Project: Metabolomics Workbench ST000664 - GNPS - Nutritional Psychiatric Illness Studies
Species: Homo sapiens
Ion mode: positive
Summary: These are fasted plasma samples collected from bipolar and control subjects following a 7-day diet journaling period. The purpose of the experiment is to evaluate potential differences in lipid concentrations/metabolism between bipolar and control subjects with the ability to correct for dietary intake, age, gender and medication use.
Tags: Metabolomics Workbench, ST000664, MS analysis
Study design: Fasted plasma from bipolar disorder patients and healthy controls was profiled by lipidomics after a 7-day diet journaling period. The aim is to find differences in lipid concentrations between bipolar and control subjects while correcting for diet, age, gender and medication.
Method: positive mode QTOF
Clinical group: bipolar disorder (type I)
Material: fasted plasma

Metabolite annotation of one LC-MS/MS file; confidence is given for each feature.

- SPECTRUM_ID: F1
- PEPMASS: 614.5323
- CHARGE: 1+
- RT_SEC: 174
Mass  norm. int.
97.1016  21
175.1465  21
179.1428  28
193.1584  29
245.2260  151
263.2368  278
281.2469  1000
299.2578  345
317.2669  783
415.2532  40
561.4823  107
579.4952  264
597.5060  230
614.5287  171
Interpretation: C36H72NO6+; most likely C36H68O6 as [M+NH4]+. No structure assigned. Estimated probability 0.91.
Peak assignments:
  597.5060 C36H69O6+ (loss of NH3)
  579.4952 C36H67O5+ (loss of H2O + NH3)
  317.2669 C18H37O4+
  299.2578 C18H35O3+
  281.2469 C18H33O2+
  263.2368 C18H31O+
  245.2260 C18H29+

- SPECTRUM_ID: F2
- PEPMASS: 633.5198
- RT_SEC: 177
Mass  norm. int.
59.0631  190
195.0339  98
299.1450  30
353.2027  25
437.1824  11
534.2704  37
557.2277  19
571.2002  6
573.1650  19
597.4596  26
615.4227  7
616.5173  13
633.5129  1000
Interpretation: No confident match or formula.

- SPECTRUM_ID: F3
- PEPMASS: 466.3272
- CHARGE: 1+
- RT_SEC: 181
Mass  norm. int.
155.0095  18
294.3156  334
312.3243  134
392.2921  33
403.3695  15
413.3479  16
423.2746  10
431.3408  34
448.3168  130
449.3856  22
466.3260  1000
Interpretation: C23H49NO6P+; most likely C23H48NO6P as [M+H]+. No structure assigned. Estimated probability 0.97.
Peak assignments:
  466.3260 precursor
  448.3168 C23H47NO5P+ (loss of H2O)
  392.2921 C20H43NO4P+ (loss of C3H6O2)
  312.3243 C20H42NO+ (loss of C3H7O5P)
  294.3156 C20H40N+ (loss of C3H9O6P)
  155.0095 C3H8O5P+

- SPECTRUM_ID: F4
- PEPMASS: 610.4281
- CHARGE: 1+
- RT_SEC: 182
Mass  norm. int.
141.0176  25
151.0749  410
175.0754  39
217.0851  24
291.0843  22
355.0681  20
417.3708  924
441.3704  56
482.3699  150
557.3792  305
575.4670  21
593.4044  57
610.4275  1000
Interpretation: C34H60NO8+; most likely C34H56O8 as [M+NH4]+. No structure assigned. Class: Prenol lipids. Estimated probability 1.00.
Peak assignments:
  610.4275 precursor
  593.4044 C34H57O8+ (loss of NH3)
  482.3699 C24H52NO8+ (loss of C10H8)
  441.3704 C30H49O2+ (loss of C4H11NO6)
  417.3708 C28H49O2+ (loss of C6H11NO6)
  175.0754 C11H11O2+
  151.0749 C9H11O2+
Possible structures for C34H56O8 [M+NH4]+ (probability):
  Cc1c(OC2OC(C(=O)O)C(O)C(O)C2O)cc2c(c1C)OC(C)(CCCC(C)CCCC(C)CCCC(C)C)CC2 (in silico): 19%
  other: 81%

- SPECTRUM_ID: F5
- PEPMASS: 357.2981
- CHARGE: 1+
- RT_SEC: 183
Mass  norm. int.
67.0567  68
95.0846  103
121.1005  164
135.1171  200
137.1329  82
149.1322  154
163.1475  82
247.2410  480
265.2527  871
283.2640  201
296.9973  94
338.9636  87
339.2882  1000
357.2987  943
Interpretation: [M+H]+ of MG 18:1, C21H40O4; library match, given at the level the spectrum supports. Double-bond position and branching are not determined.
Peak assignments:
  357.2987 precursor
  339.2882 C21H39O3+ (loss of H2O)
  283.2640 C18H35O2+ (loss of C3H6O2)
  265.2527 C18H33O+ (loss of C3H8O3)
  247.2410 C18H31+ (loss of C3H10O4)
  163.1475 C12H19+ (loss of C9H22O4)
  149.1322 C11H17+
  137.1329 C10H17+
  135.1171 C10H15+
  121.1005 C9H13+
  95.0846 C7H11+

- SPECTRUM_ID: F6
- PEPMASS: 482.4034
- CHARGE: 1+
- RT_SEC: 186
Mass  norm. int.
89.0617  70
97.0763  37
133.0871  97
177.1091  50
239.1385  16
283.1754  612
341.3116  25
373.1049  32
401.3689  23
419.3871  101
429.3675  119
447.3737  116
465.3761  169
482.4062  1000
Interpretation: C25H56NO7+; most likely C25H52O7 as [M+NH4]+. No structure assigned. Class: Organooxygen compounds. Estimated probability 0.95.
Peak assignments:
  482.4062 precursor
  465.3761 C25H53O7+ (loss of NH3)
  283.1754 C12H27O7+ (loss of C13H29N)
Possible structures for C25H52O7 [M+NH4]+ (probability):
  CCCCCCCCCCCCCOCCOCCOCCOCCOCCOCCO: 20%
  CCCCCCCCCCCC(C)OCCOCCOCCOCCOCCOCCO (in silico): 5%
  other: 75%

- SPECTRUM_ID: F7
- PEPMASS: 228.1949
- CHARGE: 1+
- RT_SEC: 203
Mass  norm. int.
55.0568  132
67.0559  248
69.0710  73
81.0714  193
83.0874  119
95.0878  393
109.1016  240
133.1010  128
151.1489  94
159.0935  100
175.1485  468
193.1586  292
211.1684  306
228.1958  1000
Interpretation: Ion formula C13H26NO2+; adduct and structure open. Class: Fatty Acyls. Estimated probability 1.00.
Peak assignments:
  228.1958 precursor
  211.1684 C13H23O2+ (loss of NH3)
  193.1586 C13H21O+ (loss of H2O + NH3)
  175.1485 C13H19+ (loss of 2 H2O + NH3)
  151.1489 C11H19+ (loss of C2H7NO2)
  133.1010 C10H13+ (loss of C3H13NO2)
  109.1016 C8H13+ (loss of C5H13NO2)
  69.0710 C5H9+ (loss of C8H17NO2)

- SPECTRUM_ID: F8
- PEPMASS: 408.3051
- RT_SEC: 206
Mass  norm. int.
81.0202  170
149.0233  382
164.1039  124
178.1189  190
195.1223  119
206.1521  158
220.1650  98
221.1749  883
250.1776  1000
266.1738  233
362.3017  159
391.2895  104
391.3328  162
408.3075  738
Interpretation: Not annotated.
